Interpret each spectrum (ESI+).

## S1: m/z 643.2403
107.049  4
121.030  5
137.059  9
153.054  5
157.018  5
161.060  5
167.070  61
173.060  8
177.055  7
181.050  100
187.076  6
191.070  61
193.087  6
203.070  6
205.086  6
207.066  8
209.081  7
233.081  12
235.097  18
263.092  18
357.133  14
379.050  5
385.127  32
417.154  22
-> Formula C33H38O13, ion [M+H]+. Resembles HDPP-syringaresinol (COc1cc(C(=O)C(CO)Oc2c(OC)cc(C3OCC4C(c5cc(OC)c(O)c(OC)c5)OCC34)cc2OC)cc(OC)c1O) but not peak for peak; possibly an isomer. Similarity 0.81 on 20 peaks. Elutes at 5.4 min.
Peak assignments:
  107.049 = C7H7O+
  137.059 = C8H9O2+
  161.060 = C10H9O2+
  167.070 = C9H11O3+
  173.060 = C11H9O2+
  181.050 = C9H9O4+
  187.076 = C12H11O2+
  191.070 = C11H11O3+
  193.087 = C11H13O3+
  203.070 = C12H11O3+
  205.086 = C12H13O3+
  207.066 = C11H11O4+
  209.081 = C11H13O4+
  233.081 = C13H13O4+
  235.097 = C13H15O4+
  263.092 = C14H15O5+
  357.133 = C20H21O6+
  385.127 = C21H21O7+
  417.154 = C22H25O8+

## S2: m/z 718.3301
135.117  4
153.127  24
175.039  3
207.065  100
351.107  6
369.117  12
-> Ion C33H52NO16+, likely [M+NH4]+ of C33H48O16; structure open. (p = 0.99). Elutes at 5.4 min.
Peak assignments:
  135.117 = C10H15+
  153.127 = C10H17O+
  207.065 = C11H11O4+
  351.107 = C17H19O8+
  369.117 = C17H21O9+

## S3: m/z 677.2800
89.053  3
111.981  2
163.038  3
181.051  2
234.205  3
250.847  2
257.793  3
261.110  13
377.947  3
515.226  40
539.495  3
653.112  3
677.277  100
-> No annotation. Elutes at 5.4 min.

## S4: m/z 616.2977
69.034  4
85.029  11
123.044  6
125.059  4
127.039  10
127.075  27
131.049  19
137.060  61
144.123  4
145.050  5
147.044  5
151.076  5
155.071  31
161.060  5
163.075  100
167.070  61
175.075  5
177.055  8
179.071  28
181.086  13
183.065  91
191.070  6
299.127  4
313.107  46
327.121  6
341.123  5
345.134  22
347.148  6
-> Ion C29H46NO13+, likely [M+NH4]+ of C29H42O13; structure open. (p = 0.99). Elutes at 5.4 min.
Peak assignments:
  69.034 = C4H5O+
  85.029 = C4H5O2+
  123.044 = C7H7O2+
  125.059 = C7H9O2+
  127.039 = C6H7O3+
  127.075 = C7H11O2+
  131.049 = C9H7O+
  137.060 = C8H9O2+
  145.050 = C6H9O4+
  147.044 = C9H7O2+
  151.076 = C9H11O2+
  155.071 = C8H11O3+
  161.060 = C10H9O2+
  163.075 = C10H11O2+
  167.070 = C9H11O3+
  175.075 = C11H11O2+
  177.055 = C10H9O3+
  179.071 = C10H11O3+
  181.086 = C10H13O3+
  183.065 = C9H11O4+
  191.070 = C11H11O3+
  299.127 = C18H19O4+
  313.107 = C18H17O5+
  327.121 = C19H19O5+
  341.123 = C16H21O8+
  347.148 = C19H23O6+

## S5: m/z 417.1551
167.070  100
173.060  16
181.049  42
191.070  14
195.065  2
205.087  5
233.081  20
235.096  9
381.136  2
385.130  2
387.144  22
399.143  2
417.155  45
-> Ion formula C22H25O8+; adduct and structure open. (p = 1.00). Elutes at 5.4 min.
Peak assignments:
  167.070 = C9H11O3+
  173.060 = C11H9O2+
  181.049 = C9H9O4+
  191.070 = C11H11O3+
  205.087 = C12H13O3+
  233.081 = C13H13O4+
  235.096 = C13H15O4+
  387.144 = C21H23O7+ (loss of CH2O)
  417.155 = precursor

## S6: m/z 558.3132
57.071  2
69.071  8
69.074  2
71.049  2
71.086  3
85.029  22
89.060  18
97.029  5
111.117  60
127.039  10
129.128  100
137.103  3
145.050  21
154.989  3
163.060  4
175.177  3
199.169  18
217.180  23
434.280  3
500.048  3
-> Ion C24H48NO13+, likely [M+NH4]+ of C24H44O13; structure open. Likely class: Fatty Acyls. (p = 0.97). Elutes at 5.5 min.
Peak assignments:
  69.071 = C5H9+
  85.029 = C4H5O2+
  89.060 = C4H9O2+
  97.029 = C5H5O2+
  111.117 = C8H15+
  127.039 = C6H7O3+
  129.128 = C8H17O+
  145.050 = C6H9O4+
  163.060 = C6H11O5+
  199.169 = C12H23O2+
  217.180 = C12H25O3+

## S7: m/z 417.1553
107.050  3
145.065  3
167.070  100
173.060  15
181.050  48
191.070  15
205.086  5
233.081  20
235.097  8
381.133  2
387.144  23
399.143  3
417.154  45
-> Ion formula C22H25O8+; adduct and structure open. (p = 1.00). Elutes at 5.5 min.
Peak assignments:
  167.070 = C9H11O3+
  173.060 = C11H9O2+
  181.050 = C9H9O4+
  191.070 = C11H11O3+
  205.086 = C12H13O3+
  233.081 = C13H13O4+
  235.097 = C13H15O4+
  387.144 = C21H23O7+ (loss of CH2O)
  417.154 = precursor

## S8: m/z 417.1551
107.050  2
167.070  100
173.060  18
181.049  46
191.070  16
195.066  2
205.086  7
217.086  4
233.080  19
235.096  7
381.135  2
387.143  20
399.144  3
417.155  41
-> Ion formula C22H25O8+; adduct and structure open. (p = 1.00). Elutes at 5.5 min.
Peak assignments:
  167.070 = C9H11O3+
  173.060 = C11H9O2+
  181.049 = C9H9O4+
  191.070 = C11H11O3+
  205.086 = C12H13O3+
  233.080 = C13H13O4+
  235.096 = C13H15O4+
  387.143 = C21H23O7+ (loss of CH2O)
  417.155 = precursor

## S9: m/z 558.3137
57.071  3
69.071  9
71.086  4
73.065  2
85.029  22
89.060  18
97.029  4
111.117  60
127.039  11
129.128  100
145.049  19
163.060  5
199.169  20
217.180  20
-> Ion C24H48NO13+, likely [M+NH4]+ of C24H44O13; structure open. Likely class: Fatty Acyls. (p = 0.98). Elutes at 5.5 min.
Peak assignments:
  69.071 = C5H9+
  71.086 = C5H11+
  85.029 = C4H5O2+
  89.060 = C4H9O2+
  111.117 = C8H15+
  127.039 = C6H7O3+
  129.128 = C8H17O+
  145.049 = C6H9O4+
  163.060 = C6H11O5+
  199.169 = C12H23O2+
  217.180 = C12H25O3+

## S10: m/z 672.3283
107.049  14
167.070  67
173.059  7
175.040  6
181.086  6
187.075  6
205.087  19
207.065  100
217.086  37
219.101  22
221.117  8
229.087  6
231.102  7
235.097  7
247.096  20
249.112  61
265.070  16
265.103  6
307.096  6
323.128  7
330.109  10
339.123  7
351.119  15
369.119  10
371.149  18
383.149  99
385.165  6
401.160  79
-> Ion C32H50NO14+, likely [M+NH4]+ of C32H46O14; structure open. (p = 0.93). Elutes at 5.5 min.
Peak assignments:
  107.049 = C7H7O+
  167.070 = C9H11O3+
  173.059 = C11H9O2+
  175.040 = C10H7O3+
  181.086 = C10H13O3+
  187.075 = C12H11O2+
  205.087 = C12H13O3+
  207.065 = C11H11O4+
  217.086 = C13H13O3+
  219.101 = C13H15O3+
  221.117 = C13H17O3+
  229.087 = C14H13O3+
  231.102 = C14H15O3+
  235.097 = C13H15O4+
  247.096 = C14H15O4+
  249.112 = C14H17O4+
  265.070 = C13H13O6+
  307.096 = C19H15O4+
  323.128 = C20H19O4+
  330.109 = C18H18O6+•
  339.123 = C20H19O5+
  351.119 = C28H15+
  369.119 = C17H21O9+

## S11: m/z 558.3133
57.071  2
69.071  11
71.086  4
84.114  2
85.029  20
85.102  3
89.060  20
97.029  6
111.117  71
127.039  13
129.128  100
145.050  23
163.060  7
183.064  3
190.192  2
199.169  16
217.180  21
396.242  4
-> Ion C24H48NO13+, likely [M+NH4]+ of C24H44O13; structure open. (p = 0.98). Elutes at 5.5 min.
Peak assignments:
  69.071 = C5H9+
  85.029 = C4H5O2+
  89.060 = C4H9O2+
  97.029 = C5H5O2+
  111.117 = C8H15+
  127.039 = C6H7O3+
  129.128 = C8H17O+
  145.050 = C6H9O4+
  163.060 = C6H11O5+
  199.169 = C12H23O2+
  217.180 = C12H25O3+

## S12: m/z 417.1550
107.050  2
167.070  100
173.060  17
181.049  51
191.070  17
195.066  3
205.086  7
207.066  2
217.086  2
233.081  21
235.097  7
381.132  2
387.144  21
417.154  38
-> Ion formula C22H25O8+; adduct and structure open. (p = 1.00). Elutes at 5.5 min.
Peak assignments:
  167.070 = C9H11O3+
  173.060 = C11H9O2+
  181.049 = C9H9O4+
  191.070 = C11H11O3+
  205.086 = C12H13O3+
  233.081 = C13H13O4+
  235.097 = C13H15O4+
  387.144 = C21H23O7+ (loss of CH2O)
  417.154 = precursor

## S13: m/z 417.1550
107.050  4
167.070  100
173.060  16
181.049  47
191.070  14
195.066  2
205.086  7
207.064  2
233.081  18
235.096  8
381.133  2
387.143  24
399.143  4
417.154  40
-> Ion formula C22H25O8+; adduct and structure open. Likely class: Furanoid lignans. (p = 1.00). Elutes at 5.5 min.
Peak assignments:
  167.070 = C9H11O3+
  173.060 = C11H9O2+
  181.049 = C9H9O4+
  191.070 = C11H11O3+
  205.086 = C12H13O3+
  233.081 = C13H13O4+
  235.096 = C13H15O4+
  387.143 = C21H23O7+ (loss of CH2O)
  417.154 = precursor

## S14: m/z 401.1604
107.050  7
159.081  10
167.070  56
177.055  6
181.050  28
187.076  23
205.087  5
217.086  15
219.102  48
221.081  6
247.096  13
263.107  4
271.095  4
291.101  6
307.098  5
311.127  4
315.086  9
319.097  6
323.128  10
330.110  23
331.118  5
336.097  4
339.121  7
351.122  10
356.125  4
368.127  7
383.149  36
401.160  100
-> Ion formula C22H25O7+; adduct and structure open. (p = 0.91). Elutes at 5.5 min.
Peak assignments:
  107.050 = C7H7O+
  159.081 = C11H11O+
  167.070 = C9H11O3+
  177.055 = C10H9O3+
  181.050 = C9H9O4+
  187.076 = C12H11O2+
  205.087 = C12H13O3+
  217.086 = C13H13O3+
  219.102 = C13H15O3+
  221.081 = C12H13O4+
  247.096 = C14H15O4+
  263.107 = C18H15O2+
  291.101 = C19H15O3+
  307.098 = C19H15O4+ (loss of C3H10O3)
  311.127 = C19H19O4+ (loss of C3H6O3)
  315.086 = C17H15O6+ (loss of C5H10O)
  319.097 = C20H15O4+ (loss of C2H10O3)
  323.128 = C20H19O4+ (loss of C2H6O3)
  330.110 = C18H18O6+•
  331.118 = C18H19O6+ (loss of C4H6O)
  339.121 = C20H19O5+ (loss of C2H6O2)
  351.122 = C21H19O5+ (loss of CH6O2)
  368.127 = C21H20O6+•
  383.149 = C22H23O6+ (loss of H2O)
  401.160 = precursor

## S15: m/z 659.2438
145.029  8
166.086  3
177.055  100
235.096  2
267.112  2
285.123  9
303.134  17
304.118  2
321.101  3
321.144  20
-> Not annotated. Elutes at 5.5 min.

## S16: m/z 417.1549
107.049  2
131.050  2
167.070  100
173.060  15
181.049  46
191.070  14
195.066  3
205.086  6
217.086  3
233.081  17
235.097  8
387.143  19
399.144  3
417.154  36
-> Ion formula C22H25O8+; adduct and structure open. Likely class: Furanoid lignans. (p = 1.00). Elutes at 5.6 min.
Peak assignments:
  167.070 = C9H11O3+
  173.060 = C11H9O2+
  181.049 = C9H9O4+
  191.070 = C11H11O3+
  205.086 = C12H13O3+
  233.081 = C13H13O4+
  235.097 = C13H15O4+
  387.143 = C21H23O7+ (loss of CH2O)
  417.154 = precursor

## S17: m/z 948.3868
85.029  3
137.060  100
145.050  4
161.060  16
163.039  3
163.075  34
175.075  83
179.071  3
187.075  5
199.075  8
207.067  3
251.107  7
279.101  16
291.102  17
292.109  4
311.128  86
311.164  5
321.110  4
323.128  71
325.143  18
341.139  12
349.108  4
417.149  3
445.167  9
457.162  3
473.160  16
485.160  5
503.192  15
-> Unknown. Elutes at 5.6 min.

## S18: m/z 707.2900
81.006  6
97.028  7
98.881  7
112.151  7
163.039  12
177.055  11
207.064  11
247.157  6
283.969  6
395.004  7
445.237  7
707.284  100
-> Unknown. Elutes at 5.6 min.

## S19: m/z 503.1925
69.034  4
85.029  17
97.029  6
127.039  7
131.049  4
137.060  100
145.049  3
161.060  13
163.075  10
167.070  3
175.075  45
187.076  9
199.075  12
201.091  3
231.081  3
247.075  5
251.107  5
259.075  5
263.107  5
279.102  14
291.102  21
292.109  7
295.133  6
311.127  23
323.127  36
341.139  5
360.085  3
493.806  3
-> Ion formula C26H31O10+; adduct and structure open. (p = 1.00). Elutes at 5.6 min.
Peak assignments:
  85.029 = C4H5O2+
  97.029 = C5H5O2+
  127.039 = C6H7O3+
  137.060 = C8H9O2+
  161.060 = C10H9O2+
  163.075 = C10H11O2+
  175.075 = C11H11O2+
  187.076 = C12H11O2+
  199.075 = C13H11O2+
  247.075 = C17H11O2+
  251.107 = C17H15O2+
  259.075 = C18H11O2+
  263.107 = C18H15O2+
  279.102 = C18H15O3+
  291.102 = C19H15O3+
  295.133 = C19H19O3+
  311.127 = C19H19O4+
  323.127 = C20H19O4+
  341.139 = C20H21O5+

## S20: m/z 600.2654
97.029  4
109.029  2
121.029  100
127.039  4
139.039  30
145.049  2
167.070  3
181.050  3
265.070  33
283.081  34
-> Ion C28H42NO13+, likely [M+NH4]+ of C28H38O13; structure open. Likely class: Benzene and substituted derivatives. (p = 0.99). Elutes at 5.6 min.
Peak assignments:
  97.029 = C5H5O2+
  121.029 = C7H5O2+
  139.039 = C7H7O3+
  265.070 = C13H13O6+
  283.081 = C13H15O7+

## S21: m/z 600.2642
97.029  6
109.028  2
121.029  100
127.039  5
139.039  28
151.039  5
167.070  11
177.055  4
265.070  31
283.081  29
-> Ion C28H42NO13+, likely [M+NH4]+ of C28H38O13; structure open. Likely class: Benzene and substituted derivatives. (p = 0.99). Elutes at 5.6 min.
Peak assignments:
  97.029 = C5H5O2+
  121.029 = C7H5O2+
  127.039 = C6H7O3+
  139.039 = C7H7O3+
  151.039 = C8H7O3+
  167.070 = C9H11O3+
  265.070 = C13H13O6+
  283.081 = C13H15O7+

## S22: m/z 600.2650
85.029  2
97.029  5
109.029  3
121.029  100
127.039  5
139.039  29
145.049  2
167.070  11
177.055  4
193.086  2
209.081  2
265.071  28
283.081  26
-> Ion C28H42NO13+, likely [M+NH4]+ of C28H38O13; structure open. (p = 0.99). Elutes at 5.7 min.
Peak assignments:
  97.029 = C5H5O2+
  121.029 = C7H5O2+
  127.039 = C6H7O3+
  139.039 = C7H7O3+
  167.070 = C9H11O3+
  177.055 = C10H9O3+
  265.071 = C13H13O6+
  283.081 = C13H15O7+

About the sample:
Organism: Nandina domestica
Mass spectrometer: Orbitrap Fusion
Run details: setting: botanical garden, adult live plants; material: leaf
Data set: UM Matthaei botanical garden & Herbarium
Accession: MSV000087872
